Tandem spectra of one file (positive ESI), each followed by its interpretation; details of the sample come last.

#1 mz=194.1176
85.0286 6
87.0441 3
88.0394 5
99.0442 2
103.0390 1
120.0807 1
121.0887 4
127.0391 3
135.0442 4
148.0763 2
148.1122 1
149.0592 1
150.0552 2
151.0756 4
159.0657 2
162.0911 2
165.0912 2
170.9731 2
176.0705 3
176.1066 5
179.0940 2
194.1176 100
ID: Likely formula C11H15NO2 ([M+H]+, ion C11H16NO2+). Confidence 0.83. RT = 1.5 min.
Assigned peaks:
- 194.1176: C11H16NO2+ precursor
- 179.0940: C10H13NO2+•
- 176.1066: C11H14NO+ (H2O lost)
- 165.0912: C10H13O2+ (CH3N lost)
- 162.0911: C10H12NO+ (CH4O lost)
- 151.0756: C9H11O2+ (C2H5N lost)
- 150.0552: C8H8NO2+ (C3H8 lost)
- 149.0592: C9H9O2+ (C2H7N lost)
- 148.1122: C10H14N+ (CH2O2 lost)
- 148.0763: C9H10NO+ (C2H6O lost)
- 135.0442: C8H7O2+ (C3H9N lost)
- 121.0887: C8H11N+•
- 120.0807: C8H10N+ (C3H6O2 lost)
- 99.0442: C5H7O2+ (C6H9N lost)
- 88.0394: C3H6NO2+
- 87.0441: C4H7O2+
- 85.0286: C4H5O2+

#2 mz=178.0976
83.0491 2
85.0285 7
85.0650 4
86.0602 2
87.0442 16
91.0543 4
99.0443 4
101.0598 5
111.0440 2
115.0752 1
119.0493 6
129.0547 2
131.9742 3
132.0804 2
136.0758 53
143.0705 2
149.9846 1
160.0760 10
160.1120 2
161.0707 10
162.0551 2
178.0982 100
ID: Ion formula C9H12N3O+; adduct and structure open. Confidence 0.99. RT = 1.5 min.
Assigned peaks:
- 178.0982: C9H12N3O+ precursor
- 161.0707: C9H9N2O+ (NH3 lost)
- 136.0758: C8H10NO+ (CH2N2 lost)
- 119.0493: C8H7O+ (CH5N3 lost)
- 91.0543: C7H7+ (C2H5N3O lost)
- 85.0650: C5H9O+ (C4H3N3 lost)

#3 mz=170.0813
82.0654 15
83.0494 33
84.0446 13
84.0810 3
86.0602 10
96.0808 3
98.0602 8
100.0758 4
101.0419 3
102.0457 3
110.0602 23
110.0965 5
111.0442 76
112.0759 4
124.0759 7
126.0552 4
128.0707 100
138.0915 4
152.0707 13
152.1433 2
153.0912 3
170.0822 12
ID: Ion formula C8H12NO3+; adduct and structure open. Possibly formed in the source. Confidence 1.00. RT = 1.5 min.
Assigned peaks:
- 170.0822: C8H12NO3+ precursor
- 152.0707: C8H10NO2+ (H2O lost)
- 128.0707: C6H10NO2+ (C2H2O lost)
- 124.0759: C7H10NO+ (CH2O2 lost)
- 111.0442: C6H7O2+ (C2H5NO lost)
- 110.0602: C6H8NO+ (C2H4O2 lost)
- 100.0758: C5H10NO+ (C3H2O2 lost)
- 98.0602: C5H8NO+ (C3H4O2 lost)
- 86.0602: C4H8NO+ (C4H4O2 lost)
- 84.0446: C4H6NO+ (C4H6O2 lost)
- 83.0494: C5H7O+ (C3H5NO2 lost)
- 82.0654: C5H8N+ (C3H4O3 lost)

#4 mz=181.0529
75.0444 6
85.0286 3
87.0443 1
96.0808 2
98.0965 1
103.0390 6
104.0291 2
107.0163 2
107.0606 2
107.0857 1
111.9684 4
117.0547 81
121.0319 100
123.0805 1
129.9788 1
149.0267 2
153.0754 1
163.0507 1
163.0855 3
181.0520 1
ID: Tentative composition C6H13O4S+. Confidence 0.80. RT = 1.6 min.
Assigned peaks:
- 181.0520: C6H13O4S+ precursor
- 121.0319: C4H9O2S+ (C2H4O2 lost)
- 117.0547: C5H9O3+ (CH4OS lost)
- 103.0390: C4H7O3+ (C2H6OS lost)
- 75.0444: C3H7O2+

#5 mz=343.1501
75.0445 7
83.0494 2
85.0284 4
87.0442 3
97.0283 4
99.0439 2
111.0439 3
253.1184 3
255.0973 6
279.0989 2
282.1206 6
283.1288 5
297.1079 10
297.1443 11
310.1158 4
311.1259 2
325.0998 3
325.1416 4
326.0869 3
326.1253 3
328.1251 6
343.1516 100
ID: Likely formula C15H22N2O7 ([M+H]+, ion C15H23N2O7+). Class: Carboxylic acids and derivatives. Confidence 0.93. RT = 1.6 min.
Assigned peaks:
- 343.1516: C15H23N2O7+ precursor
- 310.1158: C14H18N2O6+•
- 297.1443: C14H21N2O5+ (CH2O2 lost)
- 297.1079: C13H17N2O6+ (C2H6O lost)
- 283.1288: C13H19N2O5+ (C2H4O2 lost)
- 282.1206: C13H18N2O5+•
- 255.0973: C11H15N2O5+ (C4H8O2 lost)
- 253.1184: C12H17N2O4+ (C3H6O3 lost)
- 111.0439: C6H7O2+
- 99.0439: C5H7O2+
- 97.0283: C5H5O2+
- 87.0442: C4H7O2+
- 85.0284: C4H5O2+
- 83.0494: C5H7O+
- 75.0445: C3H7O2+

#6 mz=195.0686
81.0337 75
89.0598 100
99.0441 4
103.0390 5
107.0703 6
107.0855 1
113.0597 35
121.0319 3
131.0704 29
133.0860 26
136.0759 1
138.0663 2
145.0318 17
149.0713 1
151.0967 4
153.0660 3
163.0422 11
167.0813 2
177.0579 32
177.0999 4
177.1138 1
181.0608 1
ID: Ion formula C7H15O4S+; adduct and structure open. Confidence 0.97. RT = 1.6 min.
Assigned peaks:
- 177.0579: C7H13O3S+ (H2O lost)
- 163.0422: C6H11O3S+ (CH4O lost)
- 151.0967: C6H15O4+ (CS lost)
- 145.0318: C6H9O2S+ (CH6O2 lost)
- 133.0860: C6H13O3+ (CH2OS lost)
- 131.0704: C6H11O3+ (CH4OS lost)
- 113.0597: C6H9O2+ (CH6O2S lost)
- 107.0703: C4H11O3+ (C3H4OS lost)
- 103.0390: C4H7O3+ (C3H8OS lost)
- 99.0441: C5H7O2+ (C2H8O2S lost)
- 89.0598: C4H9O2+
- 81.0337: C5H5O+

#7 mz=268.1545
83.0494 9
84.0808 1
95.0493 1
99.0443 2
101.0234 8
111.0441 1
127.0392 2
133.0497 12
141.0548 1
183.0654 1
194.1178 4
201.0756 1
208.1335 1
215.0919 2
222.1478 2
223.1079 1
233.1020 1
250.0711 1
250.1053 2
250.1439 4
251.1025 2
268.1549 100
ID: Ion formula C14H22NO4+; adduct and structure open. Confidence 1.00. RT = 1.8 min.
Assigned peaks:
- 268.1549: C14H22NO4+ precursor
- 250.1439: C14H20NO3+ (H2O lost)
- 208.1335: C12H18NO2+ (C2H4O2 lost)
- 194.1178: C11H16NO2+ (C3H6O2 lost)
- 183.0654: C9H11O4+ (C5H11N lost)
- 141.0548: C7H9O3+
- 133.0497: C5H9O4+
- 127.0392: C6H7O3+
- 111.0441: C6H7O2+
- 101.0234: C4H5O3+
- 99.0443: C5H7O2+
- 95.0493: C6H7O+
- 84.0808: C5H10N+
- 83.0494: C5H7O+

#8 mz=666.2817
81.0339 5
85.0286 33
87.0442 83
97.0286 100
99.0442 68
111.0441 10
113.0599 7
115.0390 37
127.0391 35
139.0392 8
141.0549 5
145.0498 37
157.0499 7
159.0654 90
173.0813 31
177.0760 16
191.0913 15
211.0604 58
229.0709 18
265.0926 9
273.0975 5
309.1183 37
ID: Likely formula C25H44O19 ([M+NH4]+, ion C25H48NO19+). Class: Organooxygen compounds. Confidence 0.98. RT = 1.8 min.
Assigned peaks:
- 309.1183: C12H21O9+
- 273.0975: C12H17O7+
- 265.0926: C10H17O8+
- 229.0709: C10H13O6+
- 211.0604: C10H11O5+
- 191.0913: C8H15O5+
- 177.0760: C7H13O5+
- 173.0813: C8H13O4+
- 159.0654: C7H11O4+
- 157.0499: C7H9O4+
- 145.0498: C6H9O4+
- 141.0549: C7H9O3+
- 139.0392: C7H7O3+
- 127.0391: C6H7O3+
- 115.0390: C5H7O3+
- 113.0599: C6H9O2+
- 111.0441: C6H7O2+
- 99.0442: C5H7O2+
- 97.0286: C5H5O2+
- 87.0442: C4H7O2+
- 85.0286: C4H5O2+
- 81.0339: C5H5O+

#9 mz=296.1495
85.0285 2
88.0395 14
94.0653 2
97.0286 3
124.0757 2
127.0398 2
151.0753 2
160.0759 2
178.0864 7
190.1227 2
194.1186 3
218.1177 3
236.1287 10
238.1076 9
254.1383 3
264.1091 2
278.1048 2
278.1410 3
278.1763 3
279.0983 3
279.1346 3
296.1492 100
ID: Ion formula C15H22NO5+; adduct and structure open. Confidence 0.99. RT = 2.0 min.
Assigned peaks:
- 296.1492: C15H22NO5+ precursor
- 254.1383: C13H20NO4+ (C2H2O lost)
- 238.1076: C12H16NO4+ (C3H6O lost)
- 236.1287: C13H18NO3+ (C2H4O2 lost)
- 218.1177: C13H16NO2+ (C2H6O3 lost)
- 194.1186: C11H16NO2+
- 190.1227: C12H16NO+
- 178.0864: C10H12NO2+
- 160.0759: C10H10NO+
- 151.0753: C9H11O2+
- 127.0398: C6H7O3+
- 124.0757: C7H10NO+
- 97.0286: C5H5O2+
- 94.0653: C6H8N+
- 88.0395: C3H6NO2+
- 85.0285: C4H5O2+

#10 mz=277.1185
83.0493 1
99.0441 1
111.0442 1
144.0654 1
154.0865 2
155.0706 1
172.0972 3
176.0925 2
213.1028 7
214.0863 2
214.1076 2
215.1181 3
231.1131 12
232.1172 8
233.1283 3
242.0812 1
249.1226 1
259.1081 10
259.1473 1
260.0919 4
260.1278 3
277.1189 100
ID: Ion formula C14H17N2O4+; adduct and structure open. Confidence 1.00. RT = 2.1 min.
Assigned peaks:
- 277.1189: C14H17N2O4+ precursor
- 260.0919: C14H14NO4+ (NH3 lost)
- 259.1081: C14H15N2O3+ (H2O lost)
- 242.0812: C14H12NO3+ (H2O + NH3 lost)
- 233.1283: C13H17N2O2+ (CO2 lost)
- 231.1131: C13H15N2O2+ (CH2O2 lost)
- 215.1181: C13H15N2O+ (CH2O3 lost)
- 214.0863: C13H12NO2+ (CH5NO2 lost)
- 213.1028: C13H13N2O+ (CH2O2 + H2O lost)
- 172.0972: C8H14NO3+
- 155.0706: C8H11O3+
- 154.0865: C8H12NO2+
- 144.0654: C6H10NO3+
- 111.0442: C6H7O2+
- 99.0441: C5H7O2+
- 83.0493: C5H7O+

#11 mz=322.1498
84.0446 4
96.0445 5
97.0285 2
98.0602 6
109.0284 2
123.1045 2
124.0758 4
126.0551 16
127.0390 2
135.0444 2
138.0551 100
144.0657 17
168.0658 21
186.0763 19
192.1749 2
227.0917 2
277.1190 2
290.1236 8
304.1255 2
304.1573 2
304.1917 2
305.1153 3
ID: Likely formula C13H23NO8 ([M+H]+, ion C13H24NO8+). Class: Organooxygen compounds. Confidence 0.98. RT = 2.2 min.
Assigned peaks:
- 290.1236: C12H20NO7+ (CH4O lost)
- 186.0763: C8H12NO4+
- 168.0658: C8H10NO3+
- 144.0657: C6H10NO3+
- 138.0551: C7H8NO2+
- 126.0551: C6H8NO2+
- 124.0758: C7H10NO+
- 98.0602: C5H8NO+
- 96.0445: C5H6NO+
- 84.0446: C4H6NO+
Candidates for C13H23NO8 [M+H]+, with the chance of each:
- COC(=O)C(C)OC1C(O)C(CO)OC(OC)C1NC(C)=O 30%
- CC(=O)NC1C(OCCCCC(=O)O)OC(CO)C(O)C1O 3%
- other 67%

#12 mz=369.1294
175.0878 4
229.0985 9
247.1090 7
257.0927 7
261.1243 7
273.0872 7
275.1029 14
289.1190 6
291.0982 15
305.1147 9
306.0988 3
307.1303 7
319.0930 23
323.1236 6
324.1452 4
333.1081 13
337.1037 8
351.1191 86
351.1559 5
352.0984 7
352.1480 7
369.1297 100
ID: Likely formula C16H20N2O8 ([M+H]+, ion C16H21N2O8+). Confidence 0.84. RT = 2.2 min.
Assigned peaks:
- 369.1297: C16H21N2O8+ precursor
- 351.1191: C16H19N2O7+ (H2O lost)
- 337.1037: C15H17N2O7+ (CH4O lost)
- 333.1081: C16H17N2O6+ (2 H2O lost)
- 323.1236: C15H19N2O6+ (CH2O2 lost)
- 319.0930: C15H15N2O6+ (CH6O2 lost)
- 291.0982: C14H15N2O5+ (C2H6O3 lost)
- 289.1190: C15H17N2O4+ (CH4O4 lost)
- 275.1029: C14H15N2O4+ (C2H6O4 lost)
- 273.0872: C14H13N2O4+ (C2H8O4 lost)
- 261.1243: C14H17N2O3+
- 257.0927: C14H13N2O3+
- 247.1090: C13H15N2O3+
- 175.0878: C10H11N2O+

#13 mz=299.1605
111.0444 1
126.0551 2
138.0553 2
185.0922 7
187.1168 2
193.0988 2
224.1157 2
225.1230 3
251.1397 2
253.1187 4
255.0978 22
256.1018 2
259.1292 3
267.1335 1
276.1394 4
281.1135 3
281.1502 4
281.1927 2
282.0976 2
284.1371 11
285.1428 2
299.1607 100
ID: Likely formula C14H22N2O5 ([M+H]+, ion C14H23N2O5+). Confidence 0.71. RT = 2.3 min.
Assigned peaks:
- 299.1607: C14H23N2O5+ precursor
- 284.1371: C13H20N2O5+•
- 281.1502: C14H21N2O4+ (H2O lost)
- 267.1335: C13H19N2O4+ (CH4O lost)
- 259.1292: C11H19N2O5+ (C3H4 lost)
- 255.0978: C11H15N2O5+ (C3H8 lost)
- 253.1187: C12H17N2O4+ (C2H6O lost)
- 251.1397: C13H19N2O3+ (CH4O2 lost)
- 225.1230: C11H17N2O3+ (C3H6O2 lost)
- 224.1157: C11H16N2O3+•
- 185.0922: C8H13N2O3+
- 138.0553: C7H8NO2+
- 126.0551: C6H8NO2+
- 111.0444: C6H7O2+

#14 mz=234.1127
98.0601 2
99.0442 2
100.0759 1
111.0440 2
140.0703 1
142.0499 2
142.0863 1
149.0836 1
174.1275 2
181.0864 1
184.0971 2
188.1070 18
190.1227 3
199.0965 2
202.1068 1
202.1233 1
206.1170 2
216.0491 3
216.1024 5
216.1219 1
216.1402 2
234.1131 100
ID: Ion formula C13H16NO3+; adduct and structure open. Confidence 1.00. RT = 2.3 min.
Assigned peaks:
- 234.1131: C13H16NO3+ precursor
- 216.1024: C13H14NO2+ (H2O lost)
- 206.1170: C12H16NO2+ (CO lost)
- 190.1227: C12H16NO+ (CO2 lost)
- 188.1070: C12H14NO+ (CH2O2 lost)
- 184.0971: C9H14NO3+ (C4H2 lost)
- 181.0864: C10H13O3+ (C3H3N lost)
- 142.0863: C7H12NO2+ (C6H4O lost)
- 142.0499: C6H8NO3+ (C7H8 lost)
- 140.0703: C7H10NO2+ (C6H6O lost)
- 111.0440: C6H7O2+
- 100.0759: C5H10NO+
- 99.0442: C5H7O2+
- 98.0601: C5H8NO+

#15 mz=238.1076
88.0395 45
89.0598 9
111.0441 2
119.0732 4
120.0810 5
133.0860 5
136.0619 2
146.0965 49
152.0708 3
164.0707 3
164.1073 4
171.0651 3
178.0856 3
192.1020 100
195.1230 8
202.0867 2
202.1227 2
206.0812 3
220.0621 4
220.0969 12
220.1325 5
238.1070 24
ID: C12H15NO4, [M+H]+: CC(NC(Cc1ccccc1)C(=O)O)C(=O)O or an isomer (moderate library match). RT = 2.3 min.
Assigned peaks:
- 238.1070: C12H16NO4+ precursor
- 192.1020: C11H14NO2+ (CH2O2 lost)
- 164.1073: C10H14NO+ (C2H2O3 lost)
- 146.0965: C10H12N+ (C2H4O4 lost)
- 120.0810: C8H10N+

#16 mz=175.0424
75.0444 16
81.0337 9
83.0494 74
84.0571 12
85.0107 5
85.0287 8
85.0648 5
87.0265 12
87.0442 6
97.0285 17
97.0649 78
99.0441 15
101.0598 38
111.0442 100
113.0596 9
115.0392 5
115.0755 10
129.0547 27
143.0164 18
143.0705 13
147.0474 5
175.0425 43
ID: Tentative composition C7H11O3S+. Confidence 0.81. RT = 2.5 min.
Assigned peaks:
- 175.0425: C7H11O3S+ precursor
- 147.0474: C6H11O2S+ (CO lost)
- 143.0705: C7H11O3+ (S lost)
- 143.0164: C6H7O2S+ (CH4O lost)
- 129.0547: C6H9O3+ (CH2S lost)
- 115.0755: C6H11O2+ (COS lost)
- 115.0392: C5H7O3+ (C2H4S lost)
- 113.0596: C6H9O2+ (CH2OS lost)
- 111.0442: C6H7O2+ (CH4OS lost)
- 101.0598: C5H9O2+ (C2H2OS lost)
- 99.0441: C5H7O2+ (C2H4OS lost)
- 97.0649: C6H9O+ (CH2O2S lost)
- 97.0285: C5H5O2+ (C2H6OS lost)
- 87.0442: C4H7O2+ (C3H4OS lost)
- 87.0265: C4H7S+ (C3H4O3 lost)
- 85.0648: C5H9O+ (C2H2O2S lost)
- 85.0287: C4H5O2+ (C3H6OS lost)
- 85.0107: C4H5S+ (C3H6O3 lost)
- 83.0494: C5H7O+ (C2H4O2S lost)
- 81.0337: C5H5O+ (C2H6O2S lost)
- 75.0444: C3H7O2+ (C4H4OS lost)

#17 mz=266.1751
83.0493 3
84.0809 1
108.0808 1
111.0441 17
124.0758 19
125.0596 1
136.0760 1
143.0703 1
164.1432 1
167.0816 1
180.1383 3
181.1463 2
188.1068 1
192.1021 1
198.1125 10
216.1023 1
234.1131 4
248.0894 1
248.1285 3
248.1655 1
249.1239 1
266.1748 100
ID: Ion formula C15H24NO3+; adduct and structure open. Confidence 0.99. RT = 2.6 min.
Assigned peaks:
- 266.1748: C15H24NO3+ precursor
- 248.1655: C15H22NO2+ (H2O lost)
- 198.1125: C10H16NO3+ (C5H8 lost)
- 192.1021: C11H14NO2+ (C4H10O lost)
- 188.1068: C12H14NO+ (C3H10O2 lost)
- 180.1383: C11H18NO+ (C4H6O2 lost)
- 124.0758: C7H10NO+
- 111.0441: C6H7O2+
- 108.0808: C7H10N+
- 83.0493: C5H7O+

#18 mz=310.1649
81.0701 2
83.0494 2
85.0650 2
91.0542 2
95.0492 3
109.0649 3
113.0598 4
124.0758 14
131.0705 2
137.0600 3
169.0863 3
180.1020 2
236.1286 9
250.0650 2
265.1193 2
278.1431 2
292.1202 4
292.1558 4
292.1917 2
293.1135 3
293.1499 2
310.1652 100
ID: Ion formula C16H24NO5+; adduct and structure open. Another ion of the same compound would help confirm this. Confidence 0.95. RT = 2.7 min.
Assigned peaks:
- 310.1652: C16H24NO5+ precursor
- 236.1286: C13H18NO3+ (C3H6O2 lost)
- 180.1020: C10H14NO2+
- 169.0863: C9H13O3+
- 137.0600: C8H9O2+
- 131.0705: C6H11O3+
- 124.0758: C7H10NO+
- 113.0598: C6H9O2+
- 109.0649: C7H9O+
- 95.0492: C6H7O+
- 91.0542: C7H7+
- 85.0650: C5H9O+
- 83.0494: C5H7O+
- 81.0701: C6H9+

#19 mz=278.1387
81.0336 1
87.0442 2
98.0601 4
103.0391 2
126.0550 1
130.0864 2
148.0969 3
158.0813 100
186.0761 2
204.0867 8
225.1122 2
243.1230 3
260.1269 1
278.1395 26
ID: Tentative composition C15H20NO4+. Confidence 0.85. RT = 2.7 min.
Assigned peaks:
- 278.1395: C15H20NO4+ precursor
- 158.0813: C7H12NO3+

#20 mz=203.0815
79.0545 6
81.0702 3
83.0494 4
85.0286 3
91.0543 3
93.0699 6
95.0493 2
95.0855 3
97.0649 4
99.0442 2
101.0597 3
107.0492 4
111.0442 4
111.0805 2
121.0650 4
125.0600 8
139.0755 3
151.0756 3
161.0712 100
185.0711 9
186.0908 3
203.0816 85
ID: Ion formula C11H11N2O2+; adduct and structure open. Confidence 1.00. RT = 2.8 min.
Assigned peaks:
- 203.0816: C11H11N2O2+ precursor
- 185.0711: C11H9N2O+ (H2O lost)
- 161.0712: C9H9N2O+ (C2H2O lost)
- 125.0600: C7H9O2+ (C4H2N2 lost)
- 111.0442: C6H7O2+ (C5H4N2 lost)
- 93.0699: C7H9+
- 79.0545: C6H7+

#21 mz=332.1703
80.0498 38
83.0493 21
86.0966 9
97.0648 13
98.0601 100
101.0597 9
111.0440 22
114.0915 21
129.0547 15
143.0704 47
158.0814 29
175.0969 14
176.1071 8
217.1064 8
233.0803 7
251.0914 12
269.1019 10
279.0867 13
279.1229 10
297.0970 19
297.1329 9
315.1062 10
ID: Ion formula C15H26NO7+; adduct and structure open. Confidence 0.97. RT = 2.8 min.
Assigned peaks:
- 297.1329: C15H21O6+ (H2O + NH3 lost)
- 279.1229: C15H19O5+ (2 H2O + NH3 lost)
- 269.1019: C13H17O6+ (C2H9NO lost)
- 251.0914: C13H15O5+ (C2H11NO2 lost)
- 233.0803: C13H13O4+ (C2H13NO3 lost)
- 217.1064: C10H17O5+
- 176.1071: C11H14NO+
- 175.0969: C8H15O4+
- 158.0814: C7H12NO3+
- 143.0704: C7H11O3+
- 129.0547: C6H9O3+
- 114.0915: C6H12NO+
- 111.0440: C6H7O2+
- 101.0597: C5H9O2+
- 98.0601: C5H8NO+
- 97.0648: C6H9O+
- 86.0966: C5H12N+
- 83.0493: C5H7O+
- 80.0498: C5H6N+

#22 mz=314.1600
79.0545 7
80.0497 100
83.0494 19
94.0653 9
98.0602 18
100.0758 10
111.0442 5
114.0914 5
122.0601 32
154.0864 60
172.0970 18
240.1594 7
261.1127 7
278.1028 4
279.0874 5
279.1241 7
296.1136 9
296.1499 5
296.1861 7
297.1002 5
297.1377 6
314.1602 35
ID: Ion formula C15H24NO6+; adduct and structure open. Confidence 0.99. RT = 2.9 min.
Assigned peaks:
- 314.1602: C15H24NO6+ precursor
- 296.1499: C15H22NO5+ (H2O lost)
- 261.1127: C15H17O4+ (2 H2O + NH3 lost)
- 240.1594: C13H22NO3+ (C2H2O3 lost)
- 172.0970: C8H14NO3+
- 154.0864: C8H12NO2+
- 122.0601: C7H8NO+
- 114.0914: C6H12NO+
- 111.0442: C6H7O2+
- 100.0758: C5H10NO+
- 98.0602: C5H8NO+
- 94.0653: C6H8N+
- 83.0494: C5H7O+
- 80.0497: C5H6N+
- 79.0545: C6H7+

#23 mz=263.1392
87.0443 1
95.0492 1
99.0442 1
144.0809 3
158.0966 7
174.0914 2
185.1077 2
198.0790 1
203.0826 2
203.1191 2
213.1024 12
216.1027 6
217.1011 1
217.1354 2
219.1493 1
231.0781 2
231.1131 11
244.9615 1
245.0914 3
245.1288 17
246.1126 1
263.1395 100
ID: Ion formula C14H19N2O3+; adduct and structure open. Confidence 1.00. RT = 3.1 min.
Assigned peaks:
- 263.1395: C14H19N2O3+ precursor
- 246.1126: C14H16NO3+ (NH3 lost)
- 245.1288: C14H17N2O2+ (H2O lost)
- 231.1131: C13H15N2O2+ (CH4O lost)
- 219.1493: C13H19N2O+ (CO2 lost)
- 216.1027: C13H14NO2+ (CH5NO lost)
- 213.1024: C13H13N2O+ (CH6O2 lost)
- 203.1191: C12H15N2O+ (C2H4O2 lost)
- 203.0826: C11H11N2O2+ (C3H8O lost)
- 185.1077: C12H13N2+ (C2H6O3 lost)
- 174.0914: C11H12NO+ (C3H7NO2 lost)
- 158.0966: C11H12N+
- 144.0809: C10H10N+
- 99.0442: C5H7O2+
- 95.0492: C6H7O+
- 87.0443: C4H7O2+

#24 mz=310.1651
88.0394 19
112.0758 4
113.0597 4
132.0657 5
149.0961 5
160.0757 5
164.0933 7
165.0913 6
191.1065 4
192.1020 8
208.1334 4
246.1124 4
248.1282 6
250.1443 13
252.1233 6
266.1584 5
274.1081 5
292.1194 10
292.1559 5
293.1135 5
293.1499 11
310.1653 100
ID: Ion formula C16H24NO5+; adduct and structure open. Confidence 1.00. RT = 3.3 min.
Assigned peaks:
- 310.1653: C16H24NO5+ precursor
- 252.1233: C13H18NO4+ (C3H6O lost)
- 250.1443: C14H20NO3+ (C2H4O2 lost)
- 248.1282: C14H18NO3+ (C2H6O2 lost)
- 246.1124: C14H16NO3+ (C2H8O2 lost)
- 208.1334: C12H18NO2+
- 192.1020: C11H14NO2+
- 191.1065: C12H15O2+
- 165.0913: C10H13O2+
- 160.0757: C10H10NO+
- 149.0961: C10H13O+
- 132.0657: C5H10NO3+
- 113.0597: C6H9O2+
- 112.0758: C6H10NO+
- 88.0394: C3H6NO2+

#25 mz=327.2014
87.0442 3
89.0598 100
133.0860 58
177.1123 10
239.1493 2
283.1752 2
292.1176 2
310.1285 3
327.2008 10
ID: heptaethylene glycol, OCCOCCOCCOCCOCCOCCOCCO; C14H30O8, [M+H]+. No standard was run. Class: Organooxygen compounds. Confidence 0.98. RT = 3.4 min.
Assigned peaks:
- 327.2008: C14H31O8+ precursor
- 177.1123: C8H17O4+ (*CCOCCOCCOCCO)
- 133.0860: C6H13O3+ (*CCOCCOCCO)
- 89.0598: C4H9O2+ (*CCOCCO)
Candidates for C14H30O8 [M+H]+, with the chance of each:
- heptaethylene glycol, OCCOCCOCCOCCOCCOCCOCCO 98%
- other 2%

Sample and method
Acquired on: Q Exactive
Material: DOM standard
Run type: standard
Study: Moorea2021 Diel PearlJam Recharge
